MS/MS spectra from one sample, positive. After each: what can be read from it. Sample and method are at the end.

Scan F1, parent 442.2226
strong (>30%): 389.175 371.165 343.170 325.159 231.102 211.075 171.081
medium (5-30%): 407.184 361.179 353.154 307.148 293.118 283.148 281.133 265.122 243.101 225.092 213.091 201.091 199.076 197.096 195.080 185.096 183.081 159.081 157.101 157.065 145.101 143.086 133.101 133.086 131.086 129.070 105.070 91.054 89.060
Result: C25H32NO6+; most likely C25H28O6 as [M+NH4]+. No structure assigned. RT 9.1 min.
Peak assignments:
  389.175 = C25H25O4+ loss of 2 H2O + NH3
  371.165 = C25H23O3+ loss of H9NO3
  361.179 = C24H25O3+ loss of CH7NO3
  353.154 = C25H21O2+ loss of H11NO4
  343.170 = C24H23O2+ loss of CH9NO4
  325.159 = C24H21O+
  307.148 = C24H19+
  293.118 = C19H17O3+
  283.148 = C22H19+
  281.133 = C22H17+
  265.122 = C18H17O2+
  231.102 = C14H15O3+
  225.092 = C15H13O2+
  213.091 = C14H13O2+
  211.075 = C14H11O2+
  201.091 = C13H13O2+
  199.076 = C13H11O2+
  197.096 = C14H13O+
  195.080 = C14H11O+
  185.096 = C13H13O+
  183.081 = C13H11O+
  171.081 = C12H11O+
  159.081 = C11H11O+
  157.101 = C12H13+
  157.065 = C11H9O+
  145.101 = C11H13+
  143.086 = C11H11+
  133.101 = C10H13+
  131.086 = C10H11+
  129.070 = C10H9+
  105.070 = C8H9+
  91.054 = C7H7+

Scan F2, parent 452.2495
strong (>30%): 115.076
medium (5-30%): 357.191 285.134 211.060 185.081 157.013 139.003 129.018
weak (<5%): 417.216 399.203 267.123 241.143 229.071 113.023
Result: C20H38NO10+; most likely C20H34O10 as [M+NH4]+. No structure assigned. RT 8.4 min.
Peak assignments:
  399.203 = C20H31O8+ loss of 2 H2O + NH3
  357.191 = C18H29O7+ loss of C2H9NO3
  211.060 = C10H11O5+
  185.081 = C9H13O4+
  157.013 = C6H5O5+
  129.018 = C5H5O4+
  115.076 = C6H11O2+
  113.023 = C5H5O3+

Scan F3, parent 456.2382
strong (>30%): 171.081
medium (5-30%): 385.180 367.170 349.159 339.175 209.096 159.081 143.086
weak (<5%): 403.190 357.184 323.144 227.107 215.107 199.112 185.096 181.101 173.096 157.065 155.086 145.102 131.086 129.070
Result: C26H34NO6+; most likely C26H30O6 as [M+NH4]+. No structure assigned. RT 8.6 min.
Peak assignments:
  403.190 = C26H27O4+ loss of 2 H2O + NH3
  385.180 = C26H25O3+ loss of H9NO3
  367.170 = C26H23O2+ loss of H11NO4
  339.175 = C25H23O+
  209.096 = C15H13O+
  173.096 = C12H13O+
  171.081 = C12H11O+
  159.081 = C11H11O+
  145.102 = C11H13+
  143.086 = C11H11+

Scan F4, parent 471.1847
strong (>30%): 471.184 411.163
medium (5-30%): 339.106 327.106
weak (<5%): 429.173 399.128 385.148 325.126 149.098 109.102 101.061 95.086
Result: C20H32NaO11+; most likely C20H32O11 as [M+Na]+. No structure assigned. RT 8.3 min.
Peak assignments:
  471.184 = C20H32NaO11+ precursor
  411.163 = C18H28NaO9+ loss of C2H4O2
  339.106 = C14H20NaO8+
  327.106 = C13H20NaO8+
  325.126 = C14H22NaO7+

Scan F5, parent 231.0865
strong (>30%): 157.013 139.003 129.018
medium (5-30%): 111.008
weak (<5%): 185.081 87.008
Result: Composition C10H15O6+; not identified further. Likely class: Carboxylic acids and derivatives. RT 8.7 min.
Peak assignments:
  185.081 = C9H13O4+ loss of CH2O2
  157.013 = C6H5O5+ loss of C4H10O
  129.018 = C5H5O4+
  111.008 = C5H3O3+

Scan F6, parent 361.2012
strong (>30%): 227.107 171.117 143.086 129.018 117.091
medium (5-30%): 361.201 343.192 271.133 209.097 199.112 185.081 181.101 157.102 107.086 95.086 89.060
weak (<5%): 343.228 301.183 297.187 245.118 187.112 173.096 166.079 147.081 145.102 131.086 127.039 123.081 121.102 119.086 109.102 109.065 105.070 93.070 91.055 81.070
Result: Composition C21H29O5+; not identified further. RT 9.1 min.
Peak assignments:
  361.201 = C21H29O5+ precursor
  343.192 = C21H27O4+ loss of H2O
  271.133 = C17H19O3+ loss of C4H10O2
  245.118 = C15H17O3+
  227.107 = C15H15O2+
  199.112 = C14H15O+
  185.081 = C9H13O4+
  181.101 = C14H13+
  171.117 = C13H15+
  157.102 = C12H13+
  145.102 = C11H13+
  143.086 = C11H11+
  131.086 = C10H11+
  129.018 = C5H5O4+
  119.086 = C9H11+
  117.091 = C6H13O2+
  109.102 = C8H13+
  109.065 = C7H9O+
  107.086 = C8H11+
  105.070 = C8H9+
  95.086 = C7H11+
  93.070 = C7H9+
  81.070 = C6H9+

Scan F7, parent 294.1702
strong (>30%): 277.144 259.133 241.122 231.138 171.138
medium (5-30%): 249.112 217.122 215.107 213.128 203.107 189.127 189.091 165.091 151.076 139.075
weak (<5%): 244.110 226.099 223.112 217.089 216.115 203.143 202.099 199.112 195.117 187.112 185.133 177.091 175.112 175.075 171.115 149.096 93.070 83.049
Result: C16H24NO4+; most likely C16H20O4 as [M+NH4]+. No structure assigned. RT 9.2 min.
Peak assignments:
  277.144 = C16H21O4+ loss of NH3
  259.133 = C16H19O3+ loss of H2O + NH3
  249.112 = C14H17O4+ loss of C2H7N
  241.122 = C16H17O2+ loss of 2 H2O + NH3
  231.138 = C15H19O2+ loss of CH5NO2
  217.122 = C14H17O2+ loss of C2H7NO2
  215.107 = C14H15O2+ loss of C2H9NO2
  213.128 = C15H17O+ loss of CH7NO3
  203.107 = C13H15O2+ loss of C3H9NO2
  189.127 = C13H17O+
  189.091 = C12H13O2+
  177.091 = C11H13O2+
  171.138 = C10H19O2+
  165.091 = C10H13O2+
  151.076 = C9H11O2+
  139.075 = C8H11O2+
  93.070 = C7H9+
Ranked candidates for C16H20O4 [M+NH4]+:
  24% CC1=C(C)C(=O)C(CCC2(C)CCC(=O)O2)=C(C)C1=O
  16% CC(=CCC1=C(C)C(=O)C(C)=C(C)C1=O)CCC(=O)O
  60% something else

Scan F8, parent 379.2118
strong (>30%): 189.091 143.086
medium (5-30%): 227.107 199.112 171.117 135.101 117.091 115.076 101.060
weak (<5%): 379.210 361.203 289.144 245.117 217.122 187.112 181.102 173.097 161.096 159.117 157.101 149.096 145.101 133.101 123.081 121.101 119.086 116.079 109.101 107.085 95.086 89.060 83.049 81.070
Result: Composition C21H31O6+; not identified further. RT 9.2 min.
Peak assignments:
  379.210 = C21H31O6+ precursor
  199.112 = C14H15O+
  189.091 = C12H13O2+
  171.117 = C13H15+
  143.086 = C11H11+
  135.101 = C6H15O3+
  117.091 = C6H13O2+
  115.076 = C6H11O2+
  101.060 = C5H9O2+

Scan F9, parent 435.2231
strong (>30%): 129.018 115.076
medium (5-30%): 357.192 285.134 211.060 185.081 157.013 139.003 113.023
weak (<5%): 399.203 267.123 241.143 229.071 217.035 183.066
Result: C20H35O10+; most likely C20H34O10 as [M+H]+. No structure assigned. RT 8.2 min.
Peak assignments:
  399.203 = C20H31O8+ loss of 2 H2O
  357.192 = C18H29O7+ loss of C2H6O3
  285.134 = C14H21O6+
  211.060 = C10H11O5+
  185.081 = C9H13O4+
  157.013 = C6H5O5+
  129.018 = C5H5O4+
  115.076 = C6H11O2+
  113.023 = C5H5O3+

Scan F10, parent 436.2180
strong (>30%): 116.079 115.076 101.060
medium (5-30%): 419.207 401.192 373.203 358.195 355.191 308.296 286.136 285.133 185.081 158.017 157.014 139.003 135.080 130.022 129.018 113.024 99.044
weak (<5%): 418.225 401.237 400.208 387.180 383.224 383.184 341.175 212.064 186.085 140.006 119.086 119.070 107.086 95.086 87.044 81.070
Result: C19H34NO10+; most likely C19H30O10 as [M+NH4]+. No structure assigned. RT 8.4 min.
Peak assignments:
  285.133 = C14H21O6+
  185.081 = C9H13O4+
  157.014 = C6H5O5+
  135.080 = C9H11O+
  129.018 = C5H5O4+
  119.070 = C5H11O3+
  115.076 = C6H11O2+
  113.024 = C5H5O3+
  107.086 = C8H11+
  101.060 = C5H9O2+
  99.044 = C5H7O2+
  87.044 = C4H7O2+
  81.070 = C6H9+

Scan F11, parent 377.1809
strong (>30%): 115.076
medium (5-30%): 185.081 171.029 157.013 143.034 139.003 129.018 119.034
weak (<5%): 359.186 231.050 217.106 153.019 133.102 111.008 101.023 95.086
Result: Composition C17H29O9+; not identified further. Likely class: Carboxylic acids and derivatives. RT 8.6 min.
Peak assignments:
  185.081 = C9H13O4+
  171.029 = C7H7O5+
  157.013 = C6H5O5+
  153.019 = C7H5O4+
  143.034 = C6H7O4+
  129.018 = C5H5O4+
  119.034 = C4H7O4+
  115.076 = C6H11O2+

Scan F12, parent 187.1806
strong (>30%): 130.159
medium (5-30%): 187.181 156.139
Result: C10H23N2O+; most likely C10H22N2O as [M+H]+. No structure assigned. RT 8.1 min.
Peak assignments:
  187.181 = C10H23N2O+ precursor
  156.139 = C9H18NO+ loss of CH5N
  130.159 = C8H20N+ loss of C2H3NO
Ranked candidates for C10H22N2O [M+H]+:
  31% 1,1-dibutyl-3-methylurea, CCCCN(CCCC)C(=O)NC
  69% something else

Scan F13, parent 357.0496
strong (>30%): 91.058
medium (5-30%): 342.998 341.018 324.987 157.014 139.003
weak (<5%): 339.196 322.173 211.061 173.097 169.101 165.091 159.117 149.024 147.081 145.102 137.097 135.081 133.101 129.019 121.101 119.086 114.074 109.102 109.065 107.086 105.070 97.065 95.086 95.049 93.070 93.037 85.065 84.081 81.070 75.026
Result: Not annotated. RT 8.1 min.

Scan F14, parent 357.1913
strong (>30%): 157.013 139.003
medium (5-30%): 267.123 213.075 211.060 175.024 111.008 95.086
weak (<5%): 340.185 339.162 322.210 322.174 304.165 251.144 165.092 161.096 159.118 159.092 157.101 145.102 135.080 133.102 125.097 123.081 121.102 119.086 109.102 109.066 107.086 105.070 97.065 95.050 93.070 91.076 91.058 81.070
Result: Composition C18H29O7+; not identified further. RT 8.4 min.
Peak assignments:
  267.123 = C14H19O5+ loss of C4H10O2
  213.075 = C10H13O5+
  211.060 = C10H11O5+
  175.024 = C6H7O6+
  157.013 = C6H5O5+
  123.081 = C8H11O+
  111.008 = C5H3O3+
  95.086 = C7H11+

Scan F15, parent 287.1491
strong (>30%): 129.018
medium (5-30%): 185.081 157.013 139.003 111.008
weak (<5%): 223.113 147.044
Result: Tentative composition C14H23O6+. RT 8.7 min.
Peak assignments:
  185.081 = C9H13O4+
  157.013 = C6H5O5+
  129.018 = C5H5O4+
  111.008 = C5H3O3+

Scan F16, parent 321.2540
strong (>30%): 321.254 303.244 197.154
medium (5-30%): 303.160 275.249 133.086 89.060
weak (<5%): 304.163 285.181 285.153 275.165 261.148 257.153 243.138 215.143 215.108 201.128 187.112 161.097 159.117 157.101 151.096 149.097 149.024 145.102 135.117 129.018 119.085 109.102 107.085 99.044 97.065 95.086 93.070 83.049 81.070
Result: Composition C19H33N2O2+; not identified further. RT 8.1 min.
Peak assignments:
  321.254 = C19H33N2O2+ precursor
  303.244 = C19H31N2O+ loss of H2O
  275.249 = C18H31N2+ loss of CH2O2
  197.154 = C12H21O2+
  135.117 = C10H15+
  99.044 = C5H7O2+

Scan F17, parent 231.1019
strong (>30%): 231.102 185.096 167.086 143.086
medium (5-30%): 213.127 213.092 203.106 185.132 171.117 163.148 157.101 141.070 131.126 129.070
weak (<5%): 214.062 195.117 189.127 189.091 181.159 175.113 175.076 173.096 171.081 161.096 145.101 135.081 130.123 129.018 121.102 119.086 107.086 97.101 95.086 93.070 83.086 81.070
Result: Composition C14H15O3+; not identified further. RT 8.2 min.
Peak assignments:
  231.102 = C14H15O3+ precursor
  213.092 = C14H13O2+ loss of H2O
  203.106 = C13H15O2+ loss of CO
  189.091 = C12H13O2+ loss of C2H2O
  185.096 = C13H13O+ loss of CH2O2
  175.113 = C12H15O+ loss of C2O2
  175.076 = C11H11O2+ loss of C3H4O
  173.096 = C12H13O+ loss of C2H2O2
  171.081 = C12H11O+ loss of C2H4O2
  167.086 = C13H11+ loss of CH2O2 + H2O
  161.096 = C11H13O+ loss of C3H2O2
  157.101 = C12H13+ loss of C2H2O3
  145.101 = C11H13+ loss of C3H2O3
  143.086 = C11H11+ loss of C3H4O3
  141.070 = C11H9+ loss of C3H6O3
  135.081 = C9H11O+ loss of C5H4O2
  129.070 = C10H9+
  119.086 = C9H11+
  107.086 = C8H11+
  95.086 = C7H11+
  93.070 = C7H9+
  83.086 = C6H11+
  81.070 = C6H9+

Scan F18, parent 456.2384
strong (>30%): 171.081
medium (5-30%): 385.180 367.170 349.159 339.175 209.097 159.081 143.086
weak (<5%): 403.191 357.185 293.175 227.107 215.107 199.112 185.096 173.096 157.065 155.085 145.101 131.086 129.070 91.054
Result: C26H34NO6+; most likely C26H30O6 as [M+NH4]+. No structure assigned. RT 8.9 min.
Peak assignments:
  403.191 = C26H27O4+ loss of 2 H2O + NH3
  385.180 = C26H25O3+ loss of H9NO3
  367.170 = C26H23O2+ loss of H11NO4
  339.175 = C25H23O+
  209.097 = C15H13O+
  173.096 = C12H13O+
  171.081 = C12H11O+
  159.081 = C11H11O+
  145.101 = C11H13+
  143.086 = C11H11+

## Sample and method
Source given for the study: environmental samples
MS platform: Q Exactive
Study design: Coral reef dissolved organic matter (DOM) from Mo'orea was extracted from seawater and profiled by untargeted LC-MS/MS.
Method: Q Exactive LC-MS/MS, PPL extract
Material: seawater DOM (PPL extract)
Setting: coral reef, Mo'orea
Dataset: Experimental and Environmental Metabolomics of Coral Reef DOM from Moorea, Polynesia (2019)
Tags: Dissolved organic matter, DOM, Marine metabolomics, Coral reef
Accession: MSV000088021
